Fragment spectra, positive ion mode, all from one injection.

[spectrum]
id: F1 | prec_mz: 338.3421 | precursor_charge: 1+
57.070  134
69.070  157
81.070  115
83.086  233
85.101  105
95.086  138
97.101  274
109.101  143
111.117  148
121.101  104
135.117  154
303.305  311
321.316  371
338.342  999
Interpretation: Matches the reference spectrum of FA 22:1 amide: C22H43NO, ion [M+H]+. Class: fatty acid amide.
Assigned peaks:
57.070 C4H9+
69.070 C5H9+
81.070 C6H9+
83.086 C6H11+
85.101 C6H13+
95.086 C7H11+
97.101 C7H13+
109.101 C8H13+
111.117 C8H15+
121.101 C9H13+
135.117 C10H15+
303.305 C22H39+ (H2O + NH3 lost)
321.316 C22H41O+ (NH3 lost)
338.342 C22H44NO+ precursor

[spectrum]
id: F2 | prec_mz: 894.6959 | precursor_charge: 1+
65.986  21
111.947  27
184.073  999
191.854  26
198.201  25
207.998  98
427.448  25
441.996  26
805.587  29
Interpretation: Level 3: PC 44:4 | C52H96NO8P | [M+H]+.
Assigned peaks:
184.073 C5H15NO4P+

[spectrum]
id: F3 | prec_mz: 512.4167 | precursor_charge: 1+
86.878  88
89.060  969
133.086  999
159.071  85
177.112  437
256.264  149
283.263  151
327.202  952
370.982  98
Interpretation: C26H58NO8+; most likely C26H54O8 as [M+NH4]+. No structure assigned. Likely class: Organooxygen compounds.
Possible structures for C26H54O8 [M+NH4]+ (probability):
Dodecylheptaglycol, CCCCCCCCCCCCOCCOCCOCCOCCOCCOCCOCCO 0.30
CCCCCCCCCCC(C)OCCOCCOCCOCCOCCOCCOCCO (in silico) 0.05
not listed 0.65
Assigned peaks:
89.060 C4H9O2+
133.086 C6H13O3+
177.112 C8H17O4+
256.264 C16H34NO+
327.202 C14H31O8+

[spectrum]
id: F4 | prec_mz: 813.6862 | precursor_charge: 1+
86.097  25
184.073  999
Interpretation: C47H94N2O6P+; most likely C47H93N2O6P as [M+H]+. No structure assigned. Likely class: Sphingolipids.
Assigned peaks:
184.073 C5H15NO4P+

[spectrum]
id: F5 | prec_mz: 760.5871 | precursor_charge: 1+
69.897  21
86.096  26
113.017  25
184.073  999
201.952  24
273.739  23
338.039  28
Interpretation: Lipid: PC 34:1 (C42H82NO8P, [M+H]+).
Assigned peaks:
184.073 C5H15NO4P+

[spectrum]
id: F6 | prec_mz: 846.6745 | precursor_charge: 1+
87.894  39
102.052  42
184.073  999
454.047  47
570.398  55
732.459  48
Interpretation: Not annotated.

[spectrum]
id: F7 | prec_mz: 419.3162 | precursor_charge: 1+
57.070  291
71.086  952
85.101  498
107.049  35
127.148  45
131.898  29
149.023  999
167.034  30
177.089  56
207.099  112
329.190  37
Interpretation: Level 4: C26H42O4 | [M+H]+.
Assigned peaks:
57.070 C4H9+
71.086 C5H11+
85.101 C6H13+
127.148 C9H19+
149.023 C8H5O3+

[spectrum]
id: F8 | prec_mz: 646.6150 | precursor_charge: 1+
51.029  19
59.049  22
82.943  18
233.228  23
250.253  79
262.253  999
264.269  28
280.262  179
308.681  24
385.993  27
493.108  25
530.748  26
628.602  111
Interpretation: C42H80NO3+; most likely C42H79NO3 as [M+H]+. No structure assigned. Likely class: Fatty Acyls.
Assigned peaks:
250.253 C17H32N+
262.253 C18H32N+
628.602 C42H78NO2+ (H2O lost)

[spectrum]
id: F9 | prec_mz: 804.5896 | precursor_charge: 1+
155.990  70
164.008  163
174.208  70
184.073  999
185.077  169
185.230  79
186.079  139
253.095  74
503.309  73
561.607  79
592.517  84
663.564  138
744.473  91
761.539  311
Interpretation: Composition C47H83NO7P+; not identified further. Likely class: Glycerophospholipids.
Assigned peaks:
184.073 C5H15NO4P+

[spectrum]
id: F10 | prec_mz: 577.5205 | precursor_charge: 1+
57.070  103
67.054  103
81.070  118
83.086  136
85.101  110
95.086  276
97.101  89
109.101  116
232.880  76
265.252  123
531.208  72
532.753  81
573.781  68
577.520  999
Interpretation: Tentative composition C37H69O4+.
Assigned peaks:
57.070 C4H9+
67.054 C5H7+
81.070 C6H9+
83.086 C6H11+
85.101 C6H13+
95.086 C7H11+
97.101 C7H13+
109.101 C8H13+
265.252 C18H33O+
577.520 C37H69O4+ precursor

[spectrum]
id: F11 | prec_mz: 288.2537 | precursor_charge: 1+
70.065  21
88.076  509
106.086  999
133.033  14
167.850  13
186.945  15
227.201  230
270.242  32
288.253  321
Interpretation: Neutral formula C16H33NO3 ([M+H]+); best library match Lauryl diethanolamide, SMILES CCCCCCCCCCCC(=O)N(CCO)CCO. Branching and double-bond position are not determined by this spectrum. Class: Fatty Acyls.
Assigned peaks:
70.065 C4H8N+
88.076 C4H10NO+
106.086 C4H12NO2+
227.201 C14H27O2+ (C2H7NO lost)
270.242 C16H32NO2+ (H2O lost)
288.253 C16H34NO3+ precursor

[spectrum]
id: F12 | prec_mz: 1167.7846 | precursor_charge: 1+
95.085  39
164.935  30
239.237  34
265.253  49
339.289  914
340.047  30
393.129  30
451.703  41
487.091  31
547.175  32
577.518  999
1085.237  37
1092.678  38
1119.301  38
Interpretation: Unassigned.

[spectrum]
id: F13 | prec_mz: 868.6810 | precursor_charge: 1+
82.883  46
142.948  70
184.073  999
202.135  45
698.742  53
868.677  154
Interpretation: Lipid: PC 42:3 (C50H94NO8P, [M+H]+). Sum composition; the individual chains are not resolved.
Assigned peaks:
184.073 C5H15NO4P+
868.677 C50H95NO8P+ precursor

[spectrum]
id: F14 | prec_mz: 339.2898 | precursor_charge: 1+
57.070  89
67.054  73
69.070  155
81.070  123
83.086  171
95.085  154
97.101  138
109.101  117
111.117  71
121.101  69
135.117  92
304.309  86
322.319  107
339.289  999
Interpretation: Composition C21H39O3+; not identified further. Likely class: Glycerolipids. May be an in-source fragment.
Assigned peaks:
57.070 C4H9+
67.054 C5H7+
69.070 C5H9+
81.070 C6H9+
83.086 C6H11+
95.085 C7H11+
97.101 C7H13+
109.101 C8H13+
111.117 C8H15+
121.101 C9H13+
135.117 C10H15+
339.289 C21H39O3+ precursor

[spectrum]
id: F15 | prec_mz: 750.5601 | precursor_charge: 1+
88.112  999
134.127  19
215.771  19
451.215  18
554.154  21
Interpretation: Unassigned.

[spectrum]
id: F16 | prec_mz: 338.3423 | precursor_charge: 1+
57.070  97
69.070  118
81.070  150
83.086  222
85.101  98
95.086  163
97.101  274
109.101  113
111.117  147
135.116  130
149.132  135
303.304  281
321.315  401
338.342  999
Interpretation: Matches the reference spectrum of FA 22:1 amide: C22H43NO, ion [M+H]+. Class: fatty acid amide.
Assigned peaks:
57.070 C4H9+
69.070 C5H9+
81.070 C6H9+
83.086 C6H11+
85.101 C6H13+
95.086 C7H11+
97.101 C7H13+
109.101 C8H13+
111.117 C8H15+
135.116 C10H15+
149.132 C11H17+
303.304 C22H39+ (H2O + NH3 lost)
321.315 C22H41O+ (NH3 lost)
338.342 C22H44NO+ precursor

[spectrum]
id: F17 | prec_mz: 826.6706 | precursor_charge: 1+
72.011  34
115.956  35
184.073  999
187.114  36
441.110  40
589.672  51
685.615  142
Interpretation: [M+H]+ of PC O-40:3, C48H92NO7P (rule-based lipid annotation).
Assigned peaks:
184.073 C5H15NO4P+
685.615 C45H81O4+

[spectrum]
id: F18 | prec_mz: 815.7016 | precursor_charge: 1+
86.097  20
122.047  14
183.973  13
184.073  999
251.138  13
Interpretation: Fragments are those of a sphingomyelin. Mass fits SM 42:1;O2, C47H95N2O6P, as [M+H]+.
Assigned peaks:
184.073 C5H15NO4P+

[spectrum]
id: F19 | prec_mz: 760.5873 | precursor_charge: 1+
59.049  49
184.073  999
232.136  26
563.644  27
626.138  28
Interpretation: Lipid: PC 34:1 (C42H82NO8P, [M+H]+).
Assigned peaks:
59.049 C3H7O+
184.073 C5H15NO4P+

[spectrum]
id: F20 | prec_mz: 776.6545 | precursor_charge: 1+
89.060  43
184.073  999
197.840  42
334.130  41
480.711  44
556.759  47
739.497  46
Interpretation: ether phosphatidylcholine; PC O-36:0; C44H90NO7P; [M+H]+.
Assigned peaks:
184.073 C5H15NO4P+

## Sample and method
Organism: Homo sapiens
MS platform: Thermo Q Exactive Orbitrap
Preparation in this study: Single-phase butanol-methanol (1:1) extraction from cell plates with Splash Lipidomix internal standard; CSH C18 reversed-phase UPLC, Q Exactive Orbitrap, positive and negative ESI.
Extract: butanol-methanol (1:1)
Strain: LNCaP AI
Material: LNCaP AI cells
Method: positive polarity, reversed-phase C18
This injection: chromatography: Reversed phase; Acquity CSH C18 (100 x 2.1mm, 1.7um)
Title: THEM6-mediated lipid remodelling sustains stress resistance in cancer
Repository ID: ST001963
